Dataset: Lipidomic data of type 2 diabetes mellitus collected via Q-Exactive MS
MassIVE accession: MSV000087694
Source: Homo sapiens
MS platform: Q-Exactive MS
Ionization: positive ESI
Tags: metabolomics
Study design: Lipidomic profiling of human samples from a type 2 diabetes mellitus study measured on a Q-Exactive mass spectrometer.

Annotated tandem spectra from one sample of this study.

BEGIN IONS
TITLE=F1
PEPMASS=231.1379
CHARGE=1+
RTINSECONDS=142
231.1376 100 C15H19O2+ (precursor)
216.1146 4 C14H16O2+•
203.1064 9
199.1115 11 C14H15O+ loss of CH4O
188.0827 2
175.1112 2
173.0963 2 C12H13O+ loss of C3H6O
171.1018 3
171.0801 8 C12H11O+ loss of C3H8O
161.0954 2
147.0654 2
145.0652 2 C10H9O+ loss of C5H10O
143.0856 3 C11H11+ loss of C4H8O2
129.0547 8
111.0442 7 C6H7O2+
109.1011 2 C8H13+
109.0649 7 C7H9O+
107.0492 3 C7H7O+
101.0603 2 C5H9O2+
95.0495 2 C6H7O+
67.0548 2 C5H7+
59.0499 1 C3H7O+
END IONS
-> The ion is C15H19O2+. Confidence 0.98.

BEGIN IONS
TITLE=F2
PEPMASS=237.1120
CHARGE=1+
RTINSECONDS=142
196.1047 3
195.1015 100 C11H15O3+ loss of C2H2O
195.0361 32
163.0752 8 C10H11O2+ loss of C3H6O2
153.0546 2
134.9785 6
116.9682 65
END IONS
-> The ion is C13H17O4+. Confidence 0.94.

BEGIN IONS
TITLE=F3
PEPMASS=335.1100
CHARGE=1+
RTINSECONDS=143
335.1134 14 C15H20NaO7+ (precursor)
291.1202 27
255.1225 3
242.2476 5
237.1115 9 C11H18NaO4+ loss of C4H2O3
196.1054 4
195.1015 100 C11H15O3+
92.0223 3
END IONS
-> Ion C15H20NaO7+, likely [M+Na]+ of C15H20O7; structure open. Confidence 0.93.

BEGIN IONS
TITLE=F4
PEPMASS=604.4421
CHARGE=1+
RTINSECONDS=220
604.4415 59 C32H62NO9+ (precursor)
588.4197 6
587.4165 48 C32H59O9+ loss of NH3
546.3560 24
447.2604 6 C22H39O9+
305.2475 24
261.2210 14
217.0175 30
184.0733 28 C9H12O4+•
177.1125 8
165.0907 15 C10H13O2+
147.0806 6 C10H11O+
133.0862 46
121.0653 22 C8H9O+
104.1073 24
103.0762 6 C5H11O2+
89.0603 100
86.0970 7
85.1018 19 C6H13+
71.0863 30 C5H11+
59.0500 7 C3H7O+
57.0707 9 C4H9+
END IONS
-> The ion is C32H62NO9+. Class: Phenol ethers. Confidence 0.99.

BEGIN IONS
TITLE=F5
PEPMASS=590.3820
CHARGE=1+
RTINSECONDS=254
590.3799 41 C30H57NO8P+ (precursor)
572.3691 3
532.3351 2
184.0734 100 C5H15NO4P+
125.0000 9 C2H6O4P+
119.0855 3
104.1074 86 C5H14NO+
92.0237 8
92.0177 3
86.0971 25 C5H12N+
60.0815 9 C3H10N+
59.0611 4
END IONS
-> Ion C30H57NO8P+, likely [M+H]+ of C30H56NO8P; structure open. Class: Glycerophospholipids. Confidence 0.97.
Ranked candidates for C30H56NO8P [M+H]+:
- 0.14 CCCCCc1oc(CCCCCCCCCCC(=O)OCC(O)COP(=O)([O-])OCC[N+](C)(C)C)c(C)c1C (in silico)
- 0.06 CCCCCc1oc(CCCCCCCCCCC(=O)OC(CO)COP(=O)([O-])OCC[N+](C)(C)C)c(C)c1C (in silico)
- 0.80 other

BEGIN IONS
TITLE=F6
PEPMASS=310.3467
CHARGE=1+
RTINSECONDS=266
310.3465 100 C21H44N+ (precursor)
248.8947 1
241.1758 1
237.1117 3
209.1170 3
158.9402 1
123.1166 1 C9H15+
109.1016 3 C8H13+
97.1014 3 C7H13+
95.0861 2 C7H11+
83.0861 6 C6H11+
81.0705 2 C6H9+
72.0451 1
71.0861 9 C5H11+
69.0704 7 C5H9+
67.0548 2 C5H7+
57.0706 5 C4H9+
57.0346 1
END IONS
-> The ion is C21H44N+. Confidence 0.98.

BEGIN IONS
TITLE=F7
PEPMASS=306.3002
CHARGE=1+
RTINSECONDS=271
290.2794 6
289.2743 31 C17H37O3+ loss of NH3
238.9999 12
194.0453 6
149.0233 34
133.0651 13
132.0420 6
111.0444 5
109.1017 6 C8H13+
107.0706 100 C4H11O3+
99.1177 6 C7H15+
92.0218 13
91.8609 5
89.0603 56
88.0054 5
85.1019 57 C6H13+
81.0704 6 C6H9+
71.0863 96 C5H11+
69.0704 6 C5H9+
67.0548 7 C5H7+
60.0817 7
57.0707 64 C4H9+
END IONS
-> Ion C17H40NO3+, likely [M+NH4]+ of C17H36O3; structure open. Class: Organooxygen compounds. Confidence 0.95.
Ranked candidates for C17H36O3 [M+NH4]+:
- 0.16 2-(2-tridecoxyethoxy)ethanol, CCCCCCCCCCCCCOCCOCCO
- 0.84 other

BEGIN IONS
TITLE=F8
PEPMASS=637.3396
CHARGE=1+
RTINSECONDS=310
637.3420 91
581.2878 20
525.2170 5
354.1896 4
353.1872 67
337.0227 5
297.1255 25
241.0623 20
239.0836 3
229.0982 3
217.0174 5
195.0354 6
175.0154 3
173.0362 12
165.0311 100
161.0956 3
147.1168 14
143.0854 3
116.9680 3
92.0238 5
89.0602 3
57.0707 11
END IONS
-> Unassigned.

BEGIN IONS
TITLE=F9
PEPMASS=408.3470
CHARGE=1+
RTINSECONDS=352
408.3510 11 C25H46NO3+ (precursor)
389.3061 4
376.3223 3
361.3099 3
357.2782 3
348.3270 8 C23H42NO+ loss of C2H4O2
347.2943 4
146.1174 68 C7H16NO2+
109.1016 4
107.0860 3
95.0859 8 C7H11+
86.0970 100 C5H12N+
81.0704 8 C6H9+
69.0706 5 C5H9+
67.0549 5 C5H7+
END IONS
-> Ion C25H46NO3+, likely [M+H]+ of C25H45NO3; structure open. Class: Carboxylic acids and derivatives. Confidence 0.90.

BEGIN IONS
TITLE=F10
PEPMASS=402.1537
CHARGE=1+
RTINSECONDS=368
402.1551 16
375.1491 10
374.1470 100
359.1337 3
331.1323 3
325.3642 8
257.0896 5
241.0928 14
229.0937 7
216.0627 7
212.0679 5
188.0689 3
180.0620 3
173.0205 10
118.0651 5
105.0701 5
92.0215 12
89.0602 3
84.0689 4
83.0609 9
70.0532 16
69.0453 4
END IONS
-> Unassigned.

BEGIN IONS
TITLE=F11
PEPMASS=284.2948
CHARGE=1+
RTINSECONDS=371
284.2948 100 C18H38NO+ (precursor)
241.2715 4
240.2677 8
193.0028 1
181.0752 1
150.9557 1
140.8284 1
116.9681 6
109.1017 1 C8H13+
97.1018 1 C7H13+
95.0864 1 C7H11+
92.0196 3
89.0599 1
85.1017 4 C6H13+
83.0861 2 C6H11+
81.0703 1 C6H9+
71.0863 4 C5H11+
69.0705 1 C5H9+
60.0452 17 C2H6NO+
57.0707 5 C4H9+
55.0551 1
END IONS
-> Ion C18H38NO+, likely [M+H]+ of C18H37NO; structure open. Confidence 0.94.
Ranked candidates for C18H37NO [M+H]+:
- 0.14 N-hexadecylacetamide, CCCCCCCCCCCCCCCCNC(C)=O
- 0.86 other

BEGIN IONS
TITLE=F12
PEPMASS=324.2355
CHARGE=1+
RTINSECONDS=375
324.2356 51 C19H34NOS+ (precursor)
284.2947 5
146.0634 29 C6H12NOS+
123.1170 16 C9H15+
112.0760 100 C6H10NO+
109.1017 7 C8H13+
97.1018 2
95.0862 5 C7H11+
83.0860 9 C6H11+
71.0865 2
69.0707 20 C5H9+
END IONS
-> Ion formula probably C19H34NOS+. Confidence 0.51.

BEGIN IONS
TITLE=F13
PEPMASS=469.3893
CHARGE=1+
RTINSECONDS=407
451.3762 20
434.3687 18
433.3679 100 C28H49O3+ loss of 2 H2O
415.3576 75 C28H47O2+ loss of 3 H2O
405.3726 28
391.3564 60
217.0175 17
137.1322 17 C10H17+
133.1012 20 C10H13+
123.1169 19 C9H15+
121.1014 23 C9H13+
109.1016 38 C8H13+
107.0857 16 C8H11+
97.1016 30 C7H13+
95.0860 59 C7H11+
83.0861 32 C6H11+
81.0705 60 C6H9+
80.9484 16
71.0863 20 C5H11+
69.0706 38 C5H9+
67.0549 35 C5H7+
57.0706 23 C4H9+
END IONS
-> Ion C28H53O5+, likely [M+H]+ of C28H52O5; structure open. Confidence 0.78.

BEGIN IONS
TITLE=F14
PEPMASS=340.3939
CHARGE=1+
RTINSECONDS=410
340.3934 100 C23H50N+ (precursor)
299.3502 14
299.2584 18
298.3469 33 C20H44N+ loss of C3H6
281.2472 2
137.1333 2
123.1174 2
121.1011 2
109.1014 6
100.0761 3
97.1014 8 C7H13+
95.0859 13
93.0702 3
92.0205 5
85.1018 12 C6H13+
83.0861 7 C6H11+
81.0705 11
71.0863 21 C5H11+
70.0657 4
69.0705 10 C5H9+
67.0547 7
57.0708 14 C4H9+
END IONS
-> The ion is C23H50N+. Confidence 0.97.

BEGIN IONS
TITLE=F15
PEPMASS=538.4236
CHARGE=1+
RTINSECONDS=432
538.4240 38 C28H61NO6P+ (precursor)
184.0733 16 C5H15NO4P+
124.9999 11 C2H6O4P+
109.1016 3
104.1074 100 C5H14NO+
102.0553 5 C4H8NO2+
95.0860 4 C7H11+
92.0228 3
86.0970 18 C5H12N+
81.0705 4 C6H9+
71.0862 4
69.0707 3
67.0550 3
60.0815 8 C3H10N+
59.0612 4
END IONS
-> The ion is C28H61NO6P+. Confidence 1.00.

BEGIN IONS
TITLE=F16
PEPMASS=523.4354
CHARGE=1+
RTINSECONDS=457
523.4349 43 C32H59O5+ (precursor)
505.4240 37
377.3771 15
184.0733 40 C9H12O4+•
147.0650 17 C6H11O4+
129.0546 40 C6H9O3+
121.1012 15 C9H13+
111.0444 97 C6H7O2+
109.1014 15 C8H13+
107.0859 8 C8H11+
104.1076 28
101.0601 100 C5H9O2+
97.1016 17 C7H13+
95.0859 23 C7H11+
83.0863 24 C6H11+
83.0498 35 C5H7O+
81.0705 37 C6H9+
69.0705 24 C5H9+
67.0549 19 C5H7+
59.0612 15
57.0707 14 C4H9+
55.0550 28 C4H7+
END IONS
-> Precursor ion composition C32H59O5+; no structure assigned.

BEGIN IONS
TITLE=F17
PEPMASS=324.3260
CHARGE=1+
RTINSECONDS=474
324.3261 100 C21H42NO+ (precursor)
306.3145 4
284.2942 3
282.3161 3 C19H40N+ loss of C2H2O
259.2503 2
149.0218 3
123.0243 2
87.0444 4
83.0857 4 C6H11+
74.0607 10 C3H8NO+
72.0450 4 C3H6NO+
71.0861 3 C5H11+
69.0706 2 C5H9+
58.0659 5 C3H8N+
END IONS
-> The ion is C21H42NO+. Confidence 0.90.

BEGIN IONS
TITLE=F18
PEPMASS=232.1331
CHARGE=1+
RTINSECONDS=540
232.1340 22 C14H18NO2+ (precursor)
204.1031 6 C12H14NO2+ loss of C2H4
174.1278 6 C12H16N+ loss of C2H2O2
164.1077 4 C10H14NO+ loss of C4H4O
149.0591 4
128.0707 26 C6H10NO2+
110.0603 100 C6H8NO+
82.0658 81 C5H8N+
69.0340 9 C4H5O+
68.0502 7 C4H6N+
55.0549 9 C4H7+
END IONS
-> Ion C14H18NO2+, likely [M+H]+ of C14H17NO2; structure open. Class: Organooxygen compounds. Confidence 0.97.

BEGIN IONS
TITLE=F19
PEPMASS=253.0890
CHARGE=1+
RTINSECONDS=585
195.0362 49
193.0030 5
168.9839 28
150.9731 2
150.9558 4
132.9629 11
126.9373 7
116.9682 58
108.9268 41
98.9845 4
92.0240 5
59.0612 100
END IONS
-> Unknown.

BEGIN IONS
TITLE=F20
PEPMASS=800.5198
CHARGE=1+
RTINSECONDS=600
800.5161 47 C44H76NNaO8P+ (precursor)
741.4462 15
617.4528 22 C32H67NaO7P+
595.4703 3
217.0179 4
195.0363 4
185.0765 13
184.0732 100
146.9816 46 C2H5NaO4P+
131.0856 3
125.0000 14
95.0857 6 C7H11+
93.0702 4 C7H9+
92.0220 4
91.0546 4 C7H7+
86.0970 55 C5H12N+
81.0705 7 C6H9+
79.0547 5 C6H7+
71.0736 6
69.0704 4
67.0548 6 C5H7+
60.0814 4 C3H10N+
END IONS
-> The ion is C44H76NNaO8P+. Class: Glycerophospholipids. Confidence 0.98.

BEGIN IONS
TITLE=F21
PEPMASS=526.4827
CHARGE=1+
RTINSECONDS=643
526.4819 34 C32H64NO4+ (precursor)
99.0444 100 C5H7O2+
71.0495 2
END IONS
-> Precursor ion composition C32H64NO4+; no structure assigned.

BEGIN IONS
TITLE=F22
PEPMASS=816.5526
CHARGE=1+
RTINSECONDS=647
816.5579 9 C47H79NO8P+ (precursor)
599.5013 3
185.0770 3
184.0732 100 C5H15NO4P+
124.9998 12 C2H6O4P+
86.0970 20 C5H12N+
81.0704 3
60.0814 3
END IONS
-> Formula only (level 4): ion C47H79NO8P+; adduct uncertain.

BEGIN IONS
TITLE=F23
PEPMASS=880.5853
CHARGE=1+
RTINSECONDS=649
880.5928 10 C52H83NO8P+ (precursor)
184.0733 100 C5H15NO4P+
124.9997 12 C2H6O4P+
86.0970 23 C5H12N+
END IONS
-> Lipid: PC 44:11 (C52H82NO8P, [M+H]+). Sum composition; the individual chains are not resolved.

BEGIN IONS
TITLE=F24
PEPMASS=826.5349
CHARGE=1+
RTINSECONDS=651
826.5396 21 C46H78NNaO8P+ (precursor)
767.4631 6 C43H69NaO8P+ loss of C3H9N
643.4717 10
549.4866 6 C33H66NaO4+
184.0733 100
146.9817 19 C2H5NaO4P+
124.9999 12
92.0213 4
86.0970 31 C5H12N+
81.0705 4
79.0547 3
71.0735 3
67.0549 3
60.0815 3
END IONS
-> The ion is C46H78NNaO8P+. This ion alone may not settle the call. Confidence 0.95.

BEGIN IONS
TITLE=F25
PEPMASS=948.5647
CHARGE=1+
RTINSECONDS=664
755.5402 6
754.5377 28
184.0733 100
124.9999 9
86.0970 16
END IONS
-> Unassigned.
